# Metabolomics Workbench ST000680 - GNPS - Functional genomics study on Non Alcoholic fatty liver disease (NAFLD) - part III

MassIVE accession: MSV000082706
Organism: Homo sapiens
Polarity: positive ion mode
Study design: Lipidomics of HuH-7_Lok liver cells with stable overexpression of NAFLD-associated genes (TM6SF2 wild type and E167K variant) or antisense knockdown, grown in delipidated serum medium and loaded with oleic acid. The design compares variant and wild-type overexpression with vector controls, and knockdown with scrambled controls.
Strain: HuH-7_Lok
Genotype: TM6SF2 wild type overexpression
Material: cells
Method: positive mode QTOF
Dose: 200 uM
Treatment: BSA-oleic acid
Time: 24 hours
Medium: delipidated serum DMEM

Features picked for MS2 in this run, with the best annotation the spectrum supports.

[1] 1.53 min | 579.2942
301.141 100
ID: The ion is C32H44NaO8+. (p = 0.94).
Peak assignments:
m/z 301.141 C16H22NaO4+

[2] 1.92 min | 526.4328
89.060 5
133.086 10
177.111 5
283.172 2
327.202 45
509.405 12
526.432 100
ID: Ion C27H60NO8+, likely [M+NH4]+ of C27H56O8; structure open. Likely class: Organooxygen compounds. (p = 0.92).
Peak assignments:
m/z 526.432 C27H60NO8+ (precursor)
m/z 509.405 C27H57O8+ (loss of NH3)
m/z 327.202 C14H31O8+

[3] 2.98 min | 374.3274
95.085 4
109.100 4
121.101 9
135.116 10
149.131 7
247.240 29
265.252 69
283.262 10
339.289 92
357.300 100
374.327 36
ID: [M+NH4]+ of MG 18:1, C21H40O4. (p = 0.91).
Peak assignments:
m/z 374.327 C21H44NO4+ (precursor)
m/z 357.300 C21H41O4+ (loss of NH3)
m/z 339.289 C21H39O3+ (loss of H2O + NH3)
m/z 283.262 C18H35O2+ (loss of C3H9NO2)
m/z 265.252 C18H33O+
m/z 135.116 C10H15+
m/z 121.101 C9H13+
m/z 109.100 C8H13+
m/z 95.085 C7H11+

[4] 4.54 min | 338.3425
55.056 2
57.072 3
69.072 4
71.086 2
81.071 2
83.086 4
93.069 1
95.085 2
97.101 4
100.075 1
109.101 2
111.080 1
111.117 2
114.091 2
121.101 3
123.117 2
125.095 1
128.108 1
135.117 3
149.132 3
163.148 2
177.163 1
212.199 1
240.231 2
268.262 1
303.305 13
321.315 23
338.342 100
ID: The ion is C22H44NO+. Likely class: Fatty Acyls. (p = 1.00).
Peak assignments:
m/z 338.342 C22H44NO+ (precursor)
m/z 321.315 C22H41O+ (loss of NH3)
m/z 303.305 C22H39+ (loss of H2O + NH3)
m/z 268.262 C17H34NO+ (loss of C5H10)
m/z 240.231 C15H30NO+ (loss of C7H14)
m/z 177.163 C13H21+
m/z 163.148 C12H19+
m/z 149.132 C11H17+
m/z 135.117 C10H15+
m/z 128.108 C7H14NO+
m/z 125.095 C8H13O+
m/z 123.117 C9H15+
m/z 121.101 C9H13+
m/z 114.091 C6H12NO+
m/z 111.117 C8H15+
m/z 111.080 C7H11O+
m/z 109.101 C8H13+
m/z 100.075 C5H10NO+
m/z 97.101 C7H13+
m/z 95.085 C7H11+
m/z 93.069 C7H9+
m/z 83.086 C6H11+
m/z 71.086 C5H11+

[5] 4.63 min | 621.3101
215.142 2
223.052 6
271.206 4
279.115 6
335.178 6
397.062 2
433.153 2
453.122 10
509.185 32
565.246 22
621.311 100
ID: Ion C33H51O7P2+, likely [M+H]+ of C33H50O7P2; structure open. Likely class: Benzene and substituted derivatives. (p = 0.94).
Peak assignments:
m/z 621.311 C33H51O7P2+ (precursor)
m/z 565.246 C29H43O7P2+ (loss of C4H8)
m/z 509.185 C25H35O7P2+
m/z 453.122 C21H27O7P2+
m/z 433.153 C19H31O7P2+
m/z 271.206 C19H27O+
m/z 223.052 C11H12O3P+
m/z 215.142 C15H19O+
Possible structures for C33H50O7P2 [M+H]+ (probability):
CC(C)(C)c1ccc(OP2OCC3(CO2)COP(=O)(Oc2ccc(C(C)(C)C)cc2C(C)(C)C)OC3)c(C(C)(C)C)c1 0.30
CC(C)(C)c1ccc(OP2(=O)OCC3(CO2)COP(=O)(c2ccc(C(C)(C)C)cc2C(C)(C)C)OC3)c(C(C)(C)C)c1 (in silico) 0.04
other 0.66

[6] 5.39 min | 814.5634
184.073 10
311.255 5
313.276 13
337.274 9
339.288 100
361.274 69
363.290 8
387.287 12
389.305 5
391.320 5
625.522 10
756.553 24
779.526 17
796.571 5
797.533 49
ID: The ion is C44H81NO10P+. Likely class: Glycerophospholipids. (p = 0.99).
Peak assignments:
m/z 797.533 C44H78O10P+ (loss of NH3)
m/z 756.553 C42H79NO8P+ (loss of C2H2O2)
m/z 391.320 C25H43O3+
m/z 389.305 C25H41O3+
m/z 363.290 C23H39O3+
m/z 361.274 C23H37O3+
m/z 339.288 C21H39O3+
m/z 337.274 C21H37O3+
m/z 313.276 C22H35N+•
m/z 184.073 C5H15NO4P+

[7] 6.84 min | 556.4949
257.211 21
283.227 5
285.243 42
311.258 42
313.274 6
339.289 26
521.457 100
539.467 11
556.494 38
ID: Level 3: DG 30:1 | C33H62O5 | [M+NH4]+. Sum composition; the individual chains are not resolved.
Peak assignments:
m/z 556.494 C33H66NO5+ (precursor)
m/z 539.467 C33H63O5+ (loss of NH3)
m/z 521.457 C33H61O4+ (loss of H2O + NH3)
m/z 339.289 C21H39O3+
m/z 313.274 C19H37O3+
m/z 311.258 C19H35O3+
m/z 285.243 C17H33O3+
m/z 283.227 C17H31O3+
m/z 257.211 C15H29O3+

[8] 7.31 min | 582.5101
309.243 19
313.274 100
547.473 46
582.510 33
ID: Head-group and chain ions give diacylglycerol: DG 16:0_16:2, C35H64O5, [M+NH4]+.
Peak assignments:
m/z 582.510 C35H68NO5+ (precursor)
m/z 547.473 C35H63O4+ (loss of H2O + NH3)
m/z 313.274 C19H37O3+
m/z 309.243 C19H33O3+

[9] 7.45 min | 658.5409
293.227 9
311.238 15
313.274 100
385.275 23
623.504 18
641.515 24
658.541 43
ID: Lipid: DG 16:0_22:6 (C41H68O5, [M+NH4]+).
Peak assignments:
m/z 658.541 C41H72NO5+ (precursor)
m/z 641.515 C41H69O5+ (loss of NH3)
m/z 623.504 C41H67O4+ (loss of H2O + NH3)
m/z 385.275 C25H37O3+
m/z 313.274 C19H37O3+
m/z 311.238 C22H31O+
m/z 293.227 C22H29+

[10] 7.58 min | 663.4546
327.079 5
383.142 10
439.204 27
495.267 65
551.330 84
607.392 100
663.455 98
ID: Neutral formula C42H63O4P ([M+H]+); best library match Tris(2,4-di-tert-butylphenyl)phosphate, SMILES CC(C)(C)c1ccc(OP(=O)(Oc2ccc(C(C)(C)C)cc2C(C)(C)C)Oc2ccc(C(C)(C)C)cc2C(C)(C)C)c(C(C)(C)C)c1.
Peak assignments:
m/z 663.455 C42H64O4P+ (precursor)
m/z 607.392 C38H56O4P+ (loss of C4H8)
m/z 551.330 C34H48O4P+
m/z 495.267 C30H40O4P+
m/z 439.204 C26H32O4P+
m/z 383.142 C22H24O4P+

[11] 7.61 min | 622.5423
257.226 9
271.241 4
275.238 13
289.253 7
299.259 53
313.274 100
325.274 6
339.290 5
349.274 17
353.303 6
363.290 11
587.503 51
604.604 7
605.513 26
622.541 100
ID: Level 3: DG 35:3 | C38H68O5 | [M+NH4]+.
Peak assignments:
m/z 622.541 C38H72NO5+ (precursor)
m/z 605.513 C38H69O5+ (loss of NH3)
m/z 587.503 C38H67O4+ (loss of H2O + NH3)
m/z 363.290 C23H39O3+
m/z 349.274 C22H37O3+
m/z 339.290 C21H39O3+
m/z 325.274 C20H37O3+
m/z 313.274 C19H37O3+
m/z 299.259 C18H35O3+
m/z 289.253 C20H33O+
m/z 275.238 C19H31O+
m/z 271.241 C20H31+
m/z 257.226 C19H29+

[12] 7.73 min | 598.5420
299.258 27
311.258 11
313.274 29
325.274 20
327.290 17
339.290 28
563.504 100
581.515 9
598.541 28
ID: Fragments are those of a diacylglycerol. Mass fits DG 33:1, C36H68O5, as [M+NH4]+. Only the total of carbons and double bonds is known.
Peak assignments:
m/z 598.541 C36H72NO5+ (precursor)
m/z 581.515 C36H69O5+ (loss of NH3)
m/z 563.504 C36H67O4+ (loss of H2O + NH3)
m/z 339.290 C21H39O3+
m/z 327.290 C20H39O3+
m/z 325.274 C20H37O3+
m/z 313.274 C19H37O3+
m/z 311.258 C19H35O3+
m/z 299.258 C18H35O3+
